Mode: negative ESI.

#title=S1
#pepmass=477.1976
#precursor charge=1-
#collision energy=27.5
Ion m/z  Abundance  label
59.0138  98.29  C2H3O2-
71.0138  27.49  C3H3O2-
72.9930  2.00
73.0293  6.80  C3H5O2-
83.0138  3.10
85.0295  5.10  C4H5O2-
89.0245  22.00  C3H5O3-
97.0293  2.30
99.0089  5.00  C4H3O3-
101.0245  10.90  C4H5O3-
113.0244  6.40  C5H5O3-
115.0397  2.00
119.0354  2.00
121.0296  11.70  C7H5O2-
125.0245  9.80  C6H5O3-
133.0507  2.70
143.0352  2.70
149.0455  2.40
153.0195  7.00  C7H5O4-
161.0454  14.60  C6H9O5-
166.0635  75.29  C9H10O3-•
167.0666  3.80
168.0427  3.80
179.0344  2.70
181.0870  100.00  C10H13O3-
182.0906  4.00
233.0671  7.40  C9H13O7-
235.0826  9.00  C9H15O7-
293.0886  5.40  C11H17O9-
345.1538  2.10
417.1782  7.00  C19H29O10-
Interpretation: The ion is C21H33O12-. Confidence 1.00.

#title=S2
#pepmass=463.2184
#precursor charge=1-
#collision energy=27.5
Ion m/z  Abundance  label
59.0138  100.00  C2H3O2-
71.0138  15.00  C3H3O2-
71.0503  2.10
75.0089  2.20
85.0296  2.30
89.0245  22.80  C3H5O3-
101.0245  7.70  C4H5O3-
113.0246  6.00  C5H5O3-
119.0351  10.00  C4H7O4-
143.0355  2.30
161.0463  2.60
179.0563  10.30  C6H11O6-
223.1339  2.60
269.0460  2.00
301.0349  2.50
343.0454  8.30
403.1973  10.90  C19H31O9-
Interpretation: The ion is C21H35O11-. Class: Prenol lipids. Confidence 0.99.

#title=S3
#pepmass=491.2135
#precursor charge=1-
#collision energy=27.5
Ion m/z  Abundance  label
57.0345  53.91  C3H5O-
59.0139  100.00  C2H3O2-
61.9883  5.20
69.0502  2.20
71.0138  26.39  C3H3O2-
73.0295  7.00  C3H5O2-
83.0137  2.70
85.0295  8.50  C4H5O2-
88.9882  2.90
89.0245  19.90  C3H5O3-
92.8943  2.10
95.0140  2.70
95.8896  2.30
99.0089  4.20  C4H3O3-
99.0452  61.28  C5H7O2-
101.0246  26.39  C4H5O3-
113.0246  23.00  C5H5O3-
119.0350  9.40  C4H7O4-
121.0303  2.90
125.0246  29.81  C6H5O3-
131.0035  2.30
135.0447  2.70
143.0349  4.50  C6H7O4-
161.0458  6.80  C6H9O5-
175.0247  2.40
179.0560  7.10  C6H11O6-
195.0663  3.20
305.1083  2.50
329.1603  3.80
347.1703  16.20
357.1449  3.50
387.2016  7.50
389.1816  4.10  C18H29O9-
447.2237  4.90  C21H35O10-
466.9337  2.50
491.2076  10.30
Interpretation: The ion is C22H35O12-. Confidence 1.00.

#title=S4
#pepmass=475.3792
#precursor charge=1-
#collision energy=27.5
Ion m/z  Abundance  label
57.0345  6.30  C3H5O-
59.0137  0.60  C2H3O2-
83.0501  1.30  C5H7O-
385.3514  0.50
413.3429  1.10  C28H45O2-
415.3585  2.90  C28H47O2-
429.3752  0.50  C29H49O2-
457.3672  1.00
473.3629  0.50
475.3790  100.00  C30H51O4- precursor
Interpretation: The ion is C30H51O4-. Confidence 0.99.

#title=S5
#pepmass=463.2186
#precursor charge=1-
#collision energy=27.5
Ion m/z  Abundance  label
59.0138  75.78  C2H3O2-
61.9883  16.80
71.0138  19.40  C3H3O2-
73.0294  5.40  C3H5O2-
75.0088  14.90  C2H3O3-
83.0139  4.70  C4H3O2-
85.0296  7.70  C4H5O2-
89.0243  10.60  C3H5O3-
101.0246  16.30  C4H5O3-
113.0244  7.20  C5H5O3-
119.0349  3.70
121.0295  10.50  C7H5O2-
125.0245  10.00  C6H5O3-
128.0355  3.80
137.0250  5.90  C7H5O3-
143.0461  7.60
149.0244  20.90  C8H5O3-
151.0398  4.80  C8H7O3-
161.0459  4.70  C6H9O5-
163.0037  4.50
165.0196  7.50  C8H5O4-
167.0349  3.80
173.0462  5.50  C7H9O5-
191.0350  4.30  C10H7O4-
193.0142  13.50  C9H5O5-
209.1182  5.10  C12H17O3-
241.0733  7.80
301.0357  7.50
313.0363  8.40
315.0505  7.70
343.0458  82.52
344.0470  6.60
373.0561  32.59
403.1973  100.00  C19H31O9-
404.2023  9.90
419.1580  10.60
Interpretation: The ion is C21H35O11-. Confidence 0.95.

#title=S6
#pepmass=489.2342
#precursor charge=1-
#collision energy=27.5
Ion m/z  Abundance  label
59.0138  100.00  C2H3O2-
61.9884  3.90
71.0139  5.80  C3H3O2-
73.0295  2.60
85.0294  3.50
89.0246  3.40
101.0246  4.40  C4H5O3-
109.0296  3.40
113.0242  4.00  C5H5O3-
153.0923  3.70
161.0456  2.10
177.0198  2.20
189.0196  2.60
225.1498  13.00  C13H21O3-
299.0576  2.40
341.0663  5.10
369.1915  8.00  C19H29O7-
387.2025  6.50  C19H31O8-
429.2156  8.00
445.2091  2.80
Interpretation: The ion is C23H37O11-. Confidence 0.92.

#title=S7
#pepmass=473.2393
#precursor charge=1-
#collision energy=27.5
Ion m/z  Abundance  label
59.0138  100.00  C2H3O2-
61.9883  16.00
71.0138  6.00  C3H3O2-
73.0295  2.00
85.0295  3.10
89.0246  3.10
101.0246  4.10  C4H5O3-
113.0245  3.00
116.0717  2.60
473.2390  30.69  C23H37O10- precursor
Interpretation: The ion is C23H37O10-. Confidence 0.99.

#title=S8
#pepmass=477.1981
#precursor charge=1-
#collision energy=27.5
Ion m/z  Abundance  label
57.0344  2.70
59.0138  18.10  C2H3O2-
61.9883  2.00
71.0138  15.20  C3H3O2-
72.9931  5.50  C2HO3-
73.0294  2.00
75.0088  12.70  C2H3O3-
85.0296  17.30  C4H5O2-
87.0088  5.50  C3H3O3-
89.0246  4.20  C3H5O3-
95.0141  3.90  C5H3O2-
99.0089  8.20  C4H3O3-
101.0243  1.90
103.0037  1.90
113.0246  17.80  C5H5O3-
115.0038  2.10
117.0193  1.80
129.0197  1.90
165.1284  7.50  C11H17O-
175.0247  2.10
183.1391  82.91  C11H19O2-
184.1422  3.40
209.1183  2.30
227.1289  4.50  C12H19O4-
249.0615  4.00  C9H13O8-
267.0721  4.70  C9H15O9-
301.1659  5.30  C15H25O6-
415.1978  6.70  C20H31O9-
459.1875  3.30
477.1979  100.00  C21H33O12- precursor
Interpretation: The ion is C21H33O12-. Confidence 0.99.

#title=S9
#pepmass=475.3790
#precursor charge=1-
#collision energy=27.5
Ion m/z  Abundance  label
57.0344  1.10  C3H5O-
59.0137  0.60  C2H3O2-
71.0502  0.80  C4H7O-
85.0295  2.50  C4H5O2-
96.9601  1.10
218.9207  0.50
236.9307  0.50
291.2324  0.90  C19H31O2-
369.3172  0.80  C26H41O-
389.3058  2.80  C25H41O3-
403.3219  11.30  C26H43O3-
404.3255  1.20
417.3393  2.20  C27H45O3-
457.3680  4.60  C30H49O3-
458.3723  1.10
475.3790  100.00  C30H51O4- precursor
Interpretation: The ion is C30H51O4-. Confidence 1.00.

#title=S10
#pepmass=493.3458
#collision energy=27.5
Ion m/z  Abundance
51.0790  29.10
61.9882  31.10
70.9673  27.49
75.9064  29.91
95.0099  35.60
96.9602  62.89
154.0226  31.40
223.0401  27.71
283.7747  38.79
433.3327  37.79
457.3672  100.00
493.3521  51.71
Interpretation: Not annotated.

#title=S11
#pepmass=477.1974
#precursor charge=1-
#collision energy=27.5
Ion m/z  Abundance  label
59.0137  11.10  C2H3O2-
71.0138  12.60  C3H3O2-
72.9930  4.00  C2HO3-
75.0087  11.60  C2H3O3-
85.0295  14.60  C4H5O2-
87.0087  5.10  C3H3O3-
89.0245  2.80
95.0138  3.40  C5H3O2-
99.0088  7.90  C4H3O3-
113.0245  14.00  C5H5O3-
115.0036  1.90
165.1284  8.70  C11H17O-
175.0247  2.70
183.1388  83.40  C11H19O2-
184.1422  3.30
227.1286  6.70  C12H19O4-
249.0613  9.60  C9H13O8-
267.0711  4.30
301.1653  6.10  C15H25O6-
415.1972  6.70  C20H31O9-
459.1861  3.50
477.1975  100.00  C21H33O12- precursor
Interpretation: C21H33O12-; most likely C21H34O12 as [M-H]-. No structure assigned. Confidence 0.99.

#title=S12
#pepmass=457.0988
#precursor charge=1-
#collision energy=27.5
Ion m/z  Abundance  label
58.0059  2.20
59.0138  61.72  C2H3O2-
72.9930  5.60  C2HO3-
84.9933  4.10  C3HO3-
87.0088  12.20  C3H3O3-
89.0245  2.80
101.0245  2.10
103.0038  24.50  C3H3O4-
112.9882  59.62  C4HO4-
119.0503  64.31  C8H7O-
120.0540  2.20
130.9987  8.70  C4H3O5-
163.0401  100.00  C9H7O3-
164.0436  3.90
325.0932  8.80  C15H17O8-
457.0999  6.30  C19H21O13- precursor
Interpretation: C19H21O13-; most likely C19H22O13 as [M-H]-. No structure assigned. Confidence 0.99.

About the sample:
Organism listed for the study: Tamarindus indica
Acquired on: Q Exactive
Title: Reference metabolome of Tamarindus indica, several tissues, redundant spectra removed
